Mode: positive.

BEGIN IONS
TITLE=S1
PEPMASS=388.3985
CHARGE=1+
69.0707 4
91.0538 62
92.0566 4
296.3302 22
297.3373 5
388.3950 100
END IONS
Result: N-Benzyldimethylstearyl ammonium, CCCCCCCCCCCCCCCCCC[N+](C)(C)Cc1ccccc1 or a close isomer (C27H50N, [M]+). Likely class: Benzene and substituted derivatives. Estimated probability 0.96. RT 383 s.
Peak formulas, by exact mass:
  388.3950 C27H50N+ precursor
  296.3302 C20H42N+ (C7H8 lost)
  91.0538 C7H7+
  69.0707 C5H9+
Ranked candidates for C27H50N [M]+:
  N-Benzyldimethylstearyl ammonium, CCCCCCCCCCCCCCCCCC[N+](C)(C)Cc1ccccc1 0.96
  not listed 0.04

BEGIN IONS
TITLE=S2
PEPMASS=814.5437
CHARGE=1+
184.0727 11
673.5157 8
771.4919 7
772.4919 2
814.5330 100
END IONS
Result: Composition C45H78NNaO8P+; not identified further. Likely class: Glycerophospholipids. Another ion of the same compound would help confirm this. Estimated probability 0.94. RT 394 s.
Peak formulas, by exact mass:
  814.5330 C45H78NNaO8P+ precursor
  772.4919 C42H72NNaO8P+ (C3H6 lost)
  771.4919 C43H73NaO8P+ (C2H5N lost)
  673.5157 C43H70NaO4+ (C2H8NO4P lost)

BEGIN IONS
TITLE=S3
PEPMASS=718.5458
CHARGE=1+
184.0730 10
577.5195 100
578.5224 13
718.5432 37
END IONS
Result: Composition C39H77NO8P+; not identified further. Likely class: Glycerophospholipids. Estimated probability 1.00. RT 398 s.
Peak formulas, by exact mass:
  718.5432 C39H77NO8P+ precursor
  577.5195 C37H69O4+ (C2H8NO4P lost)
  184.0730 C5H15NO4P+

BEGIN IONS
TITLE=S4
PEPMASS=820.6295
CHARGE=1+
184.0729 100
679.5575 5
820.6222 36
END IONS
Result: Lipid: PC O-40:6 (C48H86NO7P, [M+H]+). RT 398 s.
Peak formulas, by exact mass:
  820.6222 C48H87NO7P+ precursor
  184.0729 C5H15NO4P+

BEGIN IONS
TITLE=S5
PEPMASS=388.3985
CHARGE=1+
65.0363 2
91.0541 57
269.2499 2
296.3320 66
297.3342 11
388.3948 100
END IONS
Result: N-Benzyldimethylstearyl ammonium, CCCCCCCCCCCCCCCCCC[N+](C)(C)Cc1ccccc1 or a close isomer (C27H50N, [M]+). Likely class: Benzene and substituted derivatives. Estimated probability 0.96. RT 399 s.
Peak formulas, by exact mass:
  388.3948 C27H50N+ precursor
  296.3320 C20H42N+ (C7H8 lost)
  91.0541 C7H7+
Ranked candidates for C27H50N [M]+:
  N-Benzyldimethylstearyl ammonium, CCCCCCCCCCCCCCCCCC[N+](C)(C)Cc1ccccc1 0.96
  not listed 0.04

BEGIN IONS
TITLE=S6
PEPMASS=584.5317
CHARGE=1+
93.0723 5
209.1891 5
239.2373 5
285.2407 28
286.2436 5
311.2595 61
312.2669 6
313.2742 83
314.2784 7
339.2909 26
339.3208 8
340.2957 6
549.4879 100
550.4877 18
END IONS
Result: Lipid: DG 32:1 (C35H66O5, [M+NH4]+). Sum composition; the individual chains are not resolved. RT 406 s.
Peak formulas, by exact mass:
  549.4879 C35H65O4+ (H2O + NH3 lost)
  339.2909 C21H39O3+
  313.2742 C19H37O3+
  312.2669 C22H34N+
  311.2595 C19H35O3+
  285.2407 C17H33O3+
  239.2373 C16H31O+
  209.1891 C14H25O+

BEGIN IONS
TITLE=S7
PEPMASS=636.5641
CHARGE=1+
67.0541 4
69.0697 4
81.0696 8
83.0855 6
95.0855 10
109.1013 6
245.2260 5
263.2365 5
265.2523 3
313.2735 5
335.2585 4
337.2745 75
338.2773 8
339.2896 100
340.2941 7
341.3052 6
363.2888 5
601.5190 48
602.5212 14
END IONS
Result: Lipid: DG 18:1_18:2 (C39H70O5, [M+NH4]+). Chain lengths come from the fragments; sn-positions and double-bond positions are open. RT 410 s.
Peak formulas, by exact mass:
  601.5190 C39H69O4+ (H2O + NH3 lost)
  363.2888 C23H39O3+
  341.3052 C21H41O3+
  339.2896 C21H39O3+
  337.2745 C21H37O3+
  313.2735 C19H37O3+
  263.2365 C18H31O+
  245.2260 C18H29+
  109.1013 C8H13+
  95.0855 C7H11+
  83.0855 C6H11+
  81.0696 C6H9+
  69.0697 C5H9+

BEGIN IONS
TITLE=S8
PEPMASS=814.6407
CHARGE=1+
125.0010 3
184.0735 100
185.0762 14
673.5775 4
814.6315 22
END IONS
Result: PC 38:2, C46H88NO8P, [M+H]+; phosphatidylcholine by its class-specific fragments. Sum composition; the individual chains are not resolved. RT 415 s.
Peak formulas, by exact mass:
  814.6315 C46H89NO8P+ precursor
  184.0735 C5H15NO4P+

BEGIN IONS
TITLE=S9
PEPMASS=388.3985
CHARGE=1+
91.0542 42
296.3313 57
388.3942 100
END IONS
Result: N-Benzyldimethylstearyl ammonium, CCCCCCCCCCCCCCCCCC[N+](C)(C)Cc1ccccc1 or a close isomer (C27H50N, [M]+). Likely class: Benzene and substituted derivatives. Estimated probability 0.96. RT 416 s.
Peak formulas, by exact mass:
  388.3942 C27H50N+ precursor
  296.3313 C20H42N+ (C7H8 lost)
  91.0542 C7H7+
Ranked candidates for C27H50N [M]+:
  N-Benzyldimethylstearyl ammonium, CCCCCCCCCCCCCCCCCC[N+](C)(C)Cc1ccccc1 0.96
  not listed 0.04

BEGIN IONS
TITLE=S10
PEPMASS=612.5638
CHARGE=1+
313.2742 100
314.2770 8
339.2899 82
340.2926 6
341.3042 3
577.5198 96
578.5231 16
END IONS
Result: Level 3: DG 16:0_18:1 | C37H70O5 | [M+NH4]+. RT 420 s.
Peak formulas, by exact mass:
  577.5198 C37H69O4+ (H2O + NH3 lost)
  339.2899 C21H39O3+
  313.2742 C19H37O3+

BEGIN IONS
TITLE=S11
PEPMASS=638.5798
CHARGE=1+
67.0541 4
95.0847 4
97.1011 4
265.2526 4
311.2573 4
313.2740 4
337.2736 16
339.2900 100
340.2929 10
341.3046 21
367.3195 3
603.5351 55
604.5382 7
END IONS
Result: [M+NH4]+ of DG 18:1_18:1, C39H72O5 (rule-based lipid annotation). RT 420 s.
Peak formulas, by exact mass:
  603.5351 C39H71O4+ (H2O + NH3 lost)
  341.3046 C21H41O3+
  339.2900 C21H39O3+
  337.2736 C21H37O3+
  313.2740 C19H37O3+
  95.0847 C7H11+

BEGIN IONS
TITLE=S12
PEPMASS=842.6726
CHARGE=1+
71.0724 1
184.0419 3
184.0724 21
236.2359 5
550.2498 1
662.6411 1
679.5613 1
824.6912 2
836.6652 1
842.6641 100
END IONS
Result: phosphatidylcholine; PC 40:2; C48H92NO8P; [M+H]+. RT 424 s.
Peak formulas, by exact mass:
  842.6641 C48H93NO8P+ precursor
  662.6411 C43H84NO3+ (C5H9O5P lost)
  236.2359 C16H30N+
  184.0724 C5H15NO4P+

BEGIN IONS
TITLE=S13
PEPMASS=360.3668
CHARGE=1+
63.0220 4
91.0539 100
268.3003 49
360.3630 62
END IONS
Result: Cetalkonium, CCCCCCCCCCCCCCCC[N+](C)(C)Cc1ccccc1 or a close isomer (C25H46N, [M]+). Likely class: Benzene and substituted derivatives. Estimated probability 0.95. RT 425 s.
Peak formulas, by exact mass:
  360.3630 C25H46N+ precursor
  268.3003 C18H38N+ (C7H8 lost)
  91.0539 C7H7+
  63.0220 C5H3+
Ranked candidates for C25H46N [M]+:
  Cetalkonium, CCCCCCCCCCCCCCCC[N+](C)(C)Cc1ccccc1 0.95
  not listed 0.05

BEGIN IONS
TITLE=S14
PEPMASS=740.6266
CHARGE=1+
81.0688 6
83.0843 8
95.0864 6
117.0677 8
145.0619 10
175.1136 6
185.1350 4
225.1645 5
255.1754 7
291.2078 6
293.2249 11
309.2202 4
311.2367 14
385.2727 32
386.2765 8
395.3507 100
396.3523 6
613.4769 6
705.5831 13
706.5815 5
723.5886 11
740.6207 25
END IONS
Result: Lipid: DG 22:1_22:6 (C47H78O5, [M+NH4]+). Double-bond positions are not determined. RT 428 s.
Peak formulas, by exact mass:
  740.6207 C47H82NO5+ precursor
  723.5886 C47H79O5+ (NH3 lost)
  705.5831 C47H77O4+ (H2O + NH3 lost)
  395.3507 C25H47O3+
  385.2727 C25H37O3+
  311.2367 C22H31O+
  309.2202 C22H29O+
  293.2249 C22H29+
  255.1754 C18H23O+
  225.1645 C17H21+
  95.0864 C7H11+
  81.0688 C6H9+

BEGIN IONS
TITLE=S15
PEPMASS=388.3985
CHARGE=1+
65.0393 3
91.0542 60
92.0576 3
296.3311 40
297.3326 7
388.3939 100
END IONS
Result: N-Benzyldimethylstearyl ammonium, CCCCCCCCCCCCCCCCCC[N+](C)(C)Cc1ccccc1 or a close isomer (C27H50N, [M]+). Estimated probability 0.96. RT 432 s.
Peak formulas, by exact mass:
  388.3939 C27H50N+ precursor
  296.3311 C20H42N+ (C7H8 lost)
  91.0542 C7H7+
  65.0393 C5H5+
Ranked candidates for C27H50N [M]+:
  N-Benzyldimethylstearyl ammonium, CCCCCCCCCCCCCCCCCC[N+](C)(C)Cc1ccccc1 0.96
  not listed 0.04

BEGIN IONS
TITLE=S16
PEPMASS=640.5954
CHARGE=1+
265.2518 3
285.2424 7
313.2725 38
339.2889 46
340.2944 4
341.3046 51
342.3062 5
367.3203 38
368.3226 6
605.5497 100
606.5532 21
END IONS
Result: Fragments are those of a diacylglycerol. Mass fits DG 36:1, C39H74O5, as [M+NH4]+. Only the total of carbons and double bonds is known. RT 433 s.
Peak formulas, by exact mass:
  605.5497 C39H73O4+ (H2O + NH3 lost)
  367.3203 C23H43O3+
  341.3046 C21H41O3+
  339.2889 C21H39O3+
  313.2725 C19H37O3+
  285.2424 C17H33O3+

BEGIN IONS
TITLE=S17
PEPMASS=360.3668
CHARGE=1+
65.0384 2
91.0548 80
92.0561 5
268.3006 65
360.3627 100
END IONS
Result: Cetalkonium, CCCCCCCCCCCCCCCC[N+](C)(C)Cc1ccccc1 or a close isomer (C25H46N, [M]+). Likely class: Benzene and substituted derivatives. Estimated probability 0.96. RT 442 s.
Peak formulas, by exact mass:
  360.3627 C25H46N+ precursor
  268.3006 C18H38N+ (C7H8 lost)
  91.0548 C7H7+
Ranked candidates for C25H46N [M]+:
  Cetalkonium, CCCCCCCCCCCCCCCC[N+](C)(C)Cc1ccccc1 0.96
  not listed 0.04

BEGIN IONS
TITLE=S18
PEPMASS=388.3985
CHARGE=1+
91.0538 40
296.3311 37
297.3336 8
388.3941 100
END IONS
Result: N-Benzyldimethylstearyl ammonium, CCCCCCCCCCCCCCCCCC[N+](C)(C)Cc1ccccc1 or a close isomer (C27H50N, [M]+). Likely class: Benzene and substituted derivatives. Estimated probability 0.96. RT 449 s.
Peak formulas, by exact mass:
  388.3941 C27H50N+ precursor
  296.3311 C20H42N+ (C7H8 lost)
  91.0538 C7H7+
Ranked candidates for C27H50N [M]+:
  N-Benzyldimethylstearyl ammonium, CCCCCCCCCCCCCCCCCC[N+](C)(C)Cc1ccccc1 0.96
  not listed 0.04

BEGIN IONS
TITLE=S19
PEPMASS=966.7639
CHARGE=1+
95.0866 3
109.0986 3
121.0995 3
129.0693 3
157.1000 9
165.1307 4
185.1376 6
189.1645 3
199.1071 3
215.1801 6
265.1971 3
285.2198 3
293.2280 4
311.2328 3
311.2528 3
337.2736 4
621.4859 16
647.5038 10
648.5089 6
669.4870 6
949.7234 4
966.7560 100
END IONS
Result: Lipid: TG 60:13 (C63H96O6, [M+NH4]+). Sum composition; the individual chains are not resolved. RT 450 s.
Peak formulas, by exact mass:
  966.7560 C63H100NO6+ precursor
  949.7234 C63H97O6+ (NH3 lost)
  669.4870 C45H65O4+
  647.5038 C43H67O4+
  621.4859 C41H65O4+
  337.2736 C21H37O3+
  293.2280 C22H29+
  285.2198 C20H29O+
  215.1801 C16H23+
  189.1645 C14H21+
  157.1000 C12H13+
  129.0693 C10H9+

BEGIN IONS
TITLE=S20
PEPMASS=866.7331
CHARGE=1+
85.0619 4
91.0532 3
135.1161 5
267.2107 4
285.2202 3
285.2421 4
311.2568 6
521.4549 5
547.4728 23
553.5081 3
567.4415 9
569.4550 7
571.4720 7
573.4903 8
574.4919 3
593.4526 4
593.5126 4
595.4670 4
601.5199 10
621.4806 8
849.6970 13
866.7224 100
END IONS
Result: Composition C55H96NO6+; not identified further. Likely class: Glycerolipids. Estimated probability 0.94. RT 454 s.
Peak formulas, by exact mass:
  866.7224 C55H96NO6+ precursor
  849.6970 C55H93O6+ (NH3 lost)
  601.5199 C39H69O4+
  593.5126 C37H69O5+
  593.4526 C39H61O4+
  571.4720 C37H63O4+
  569.4550 C37H61O4+
  567.4415 C37H59O4+
  547.4728 C35H63O4+
  521.4549 C33H61O4+
  311.2568 C19H35O3+
  285.2421 C17H33O3+
  285.2202 C20H29O+
  267.2107 C20H27+
  135.1161 C10H15+
  91.0532 C7H7+

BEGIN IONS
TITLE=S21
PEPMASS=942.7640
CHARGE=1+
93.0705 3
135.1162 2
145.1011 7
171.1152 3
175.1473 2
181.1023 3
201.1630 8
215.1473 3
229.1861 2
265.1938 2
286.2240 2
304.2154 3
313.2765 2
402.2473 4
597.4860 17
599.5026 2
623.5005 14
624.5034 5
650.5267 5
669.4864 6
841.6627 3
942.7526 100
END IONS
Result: Composition C61H100NO6+; not identified further. Likely class: Glycerolipids. Estimated probability 0.94. RT 459 s.
Peak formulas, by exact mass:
  942.7526 C61H100NO6+ precursor
  669.4864 C45H65O4+
  650.5267 C46H68NO+
  623.5005 C41H67O4+
  599.5026 C39H67O4+
  597.4860 C39H65O4+
  313.2765 C22H35N+•
  265.1938 C20H25+
  201.1630 C15H21+
  175.1473 C13H19+
  145.1011 C11H13+
  135.1162 C10H15+
  93.0705 C7H9+

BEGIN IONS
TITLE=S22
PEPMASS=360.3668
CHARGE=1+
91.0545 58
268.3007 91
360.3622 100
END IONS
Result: Cetalkonium, CCCCCCCCCCCCCCCC[N+](C)(C)Cc1ccccc1 or a close isomer (C25H46N, [M]+). Estimated probability 0.95. RT 459 s.
Peak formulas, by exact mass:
  360.3622 C25H46N+ precursor
  268.3007 C18H38N+ (C7H8 lost)
  91.0545 C7H7+
Ranked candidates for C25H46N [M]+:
  Cetalkonium, CCCCCCCCCCCCCCCC[N+](C)(C)Cc1ccccc1 0.46
  not listed 0.54

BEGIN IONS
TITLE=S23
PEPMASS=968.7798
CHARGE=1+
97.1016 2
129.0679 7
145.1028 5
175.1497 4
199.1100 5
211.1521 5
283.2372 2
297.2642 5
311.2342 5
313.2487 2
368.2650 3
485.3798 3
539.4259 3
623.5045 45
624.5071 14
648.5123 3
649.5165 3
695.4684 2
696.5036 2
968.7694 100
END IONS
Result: Ion C63H102NO6+, likely [M+NH4]+ of C63H98O6; structure open. Likely class: Glycerolipids. Estimated probability 1.00. RT 461 s.
Peak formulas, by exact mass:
  968.7694 C63H102NO6+ precursor
  649.5165 C43H69O4+
  648.5123 C46H66NO+
  623.5045 C41H67O4+
  539.4259 C39H55O+
  485.3798 C35H49O+

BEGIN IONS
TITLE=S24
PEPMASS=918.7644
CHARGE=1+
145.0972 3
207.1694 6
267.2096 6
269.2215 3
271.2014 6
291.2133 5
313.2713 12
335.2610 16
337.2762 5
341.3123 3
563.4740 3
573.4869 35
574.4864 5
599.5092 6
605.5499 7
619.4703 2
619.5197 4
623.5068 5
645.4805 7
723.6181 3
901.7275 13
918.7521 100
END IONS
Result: Composition C59H100NO6+; not identified further. Likely class: Glycerolipids. Estimated probability 0.96. RT 461 s.
Peak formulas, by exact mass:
  918.7521 C59H100NO6+ precursor
  901.7275 C59H97O6+ (NH3 lost)
  623.5068 C41H67O4+
  619.5197 C38H69NO5+•
  619.4703 C41H63O4+
  605.5499 C39H73O4+
  573.4869 C37H65O4+
  337.2762 C24H35N+•
  335.2610 C24H33N+•
  313.2713 C19H37O3+
  267.2096 C20H27+

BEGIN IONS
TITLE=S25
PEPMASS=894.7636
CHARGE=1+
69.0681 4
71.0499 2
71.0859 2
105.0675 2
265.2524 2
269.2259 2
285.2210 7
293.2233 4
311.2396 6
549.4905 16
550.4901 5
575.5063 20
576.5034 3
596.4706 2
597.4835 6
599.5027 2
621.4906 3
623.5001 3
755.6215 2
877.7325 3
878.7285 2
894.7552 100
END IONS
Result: Composition C57H100NO6+; not identified further. Estimated probability 0.97. RT 464 s.
Peak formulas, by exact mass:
  894.7552 C57H100NO6+ precursor
  877.7325 C57H97O6+ (NH3 lost)
  755.6215 C48H83O6+ (C9H17N lost)
  623.5001 C41H67O4+
  621.4906 C41H65O4+
  599.5027 C39H67O4+
  597.4835 C39H65O4+
  596.4706 C38H62NO4+
  285.2210 C20H29O+
  269.2259 C20H29+
  265.2524 C18H33O+
  71.0859 C5H11+
  71.0499 C4H7O+

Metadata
Acquired on: 6560 Q-TOF LC/MS
Study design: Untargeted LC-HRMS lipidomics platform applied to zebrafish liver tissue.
Run type: pooled QC
Study: Lipidomics of zebrafish liver tissues
